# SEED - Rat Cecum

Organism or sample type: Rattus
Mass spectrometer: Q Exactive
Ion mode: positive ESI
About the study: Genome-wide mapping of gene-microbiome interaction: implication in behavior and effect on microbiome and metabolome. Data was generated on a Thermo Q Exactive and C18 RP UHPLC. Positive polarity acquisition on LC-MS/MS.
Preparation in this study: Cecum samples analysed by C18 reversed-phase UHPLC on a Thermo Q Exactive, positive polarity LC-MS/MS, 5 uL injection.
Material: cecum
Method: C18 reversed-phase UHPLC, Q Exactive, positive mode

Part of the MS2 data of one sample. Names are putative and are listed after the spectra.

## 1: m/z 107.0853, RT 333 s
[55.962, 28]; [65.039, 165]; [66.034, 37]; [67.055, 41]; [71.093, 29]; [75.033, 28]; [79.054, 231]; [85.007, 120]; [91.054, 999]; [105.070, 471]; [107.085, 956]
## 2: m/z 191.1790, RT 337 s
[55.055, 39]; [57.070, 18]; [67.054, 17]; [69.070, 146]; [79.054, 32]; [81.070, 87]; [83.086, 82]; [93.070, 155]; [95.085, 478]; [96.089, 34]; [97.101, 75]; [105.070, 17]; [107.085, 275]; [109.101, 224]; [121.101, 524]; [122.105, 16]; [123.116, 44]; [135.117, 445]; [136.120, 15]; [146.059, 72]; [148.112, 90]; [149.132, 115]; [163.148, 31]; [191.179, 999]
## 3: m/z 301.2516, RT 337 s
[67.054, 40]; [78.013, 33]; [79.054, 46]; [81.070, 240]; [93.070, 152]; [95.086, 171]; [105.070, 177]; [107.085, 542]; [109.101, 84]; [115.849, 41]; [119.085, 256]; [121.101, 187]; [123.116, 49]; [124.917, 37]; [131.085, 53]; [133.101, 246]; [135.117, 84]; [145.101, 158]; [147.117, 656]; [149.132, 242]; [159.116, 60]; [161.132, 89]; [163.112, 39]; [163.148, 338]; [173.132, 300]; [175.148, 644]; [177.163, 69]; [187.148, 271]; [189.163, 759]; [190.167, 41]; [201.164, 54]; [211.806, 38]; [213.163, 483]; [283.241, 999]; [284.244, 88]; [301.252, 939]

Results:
1 (107.0853): The ion is C8H11+. Possibly an in-source product of 2.
Annotated peaks: 65.039 C5H5+ loss of C3H6; 67.055 C5H7+ loss of C3H4; 79.054 C6H7+ loss of C2H4; 91.054 C7H7+ loss of CH4; 107.085 C8H11+ (precursor)
2 (191.1790): The ion is C14H23+. Confidence 1.00.
Annotated peaks: 55.055 C4H7+; 69.070 C5H9+; 79.054 C6H7+; 81.070 C6H9+; 83.086 C6H11+; 93.070 C7H9+ loss of C7H14; 95.085 C7H11+ loss of C7H12; 97.101 C7H13+ loss of C7H10; 107.085 C8H11+ loss of C6H12; 109.101 C8H13+ loss of C6H10; 121.101 C9H13+ loss of C5H10; 123.116 C9H15+ loss of C5H8; 135.117 C10H15+ loss of C4H8; 149.132 C11H17+ loss of C3H6; 163.148 C12H19+ loss of C2H4; 191.179 C14H23+ (precursor)
3 (301.2516): The ion is C21H33O+. Class: Steroids and steroid derivatives.
Candidates for C21H32O [M+H]+, with the chance of each: Allylestrenol, C=CCC1(O)CCC2C3CCC4=CCCCC4C3CCC21C, p=23%; C=C=C1CCC2C3CCC4CC(O)CCC4(C)C3CCC12C, p=17%; CC1=CC2=CCC3C(CCC4(C)C3CCC4(C)O)C2(C)CC1, p=6%; C=CC1CCC2C3CC=C4CCC(O)CC4(C)C3CCC12C, p=4%; CC=C1CCC2C3CCC4CCCCC4(C)C3C(=O)CC12C (in silico), p=3%; other, p=47%
Annotated peaks: 67.054 C5H7+; 79.054 C6H7+; 81.070 C6H9+; 93.070 C7H9+; 95.086 C7H11+; 105.070 C8H9+; 107.085 C8H11+; 109.101 C8H13+; 119.085 C9H11+; 121.101 C9H13+; 123.116 C9H15+; 131.085 C10H11+; 133.101 C10H13+; 135.117 C10H15+; 145.101 C11H13+; 147.117 C11H15+; 149.132 C11H17+; 159.116 C12H15+; 161.132 C12H17+; 163.148 C12H19+; 173.132 C13H17+; 175.148 C13H19+; 177.163 C13H21+; 187.148 C14H19+; 189.163 C14H21+; 201.164 C15H21+; 213.163 C16H21+ loss of C5H12O; 283.241 C21H31+ loss of H2O; 301.252 C21H33O+ (precursor)
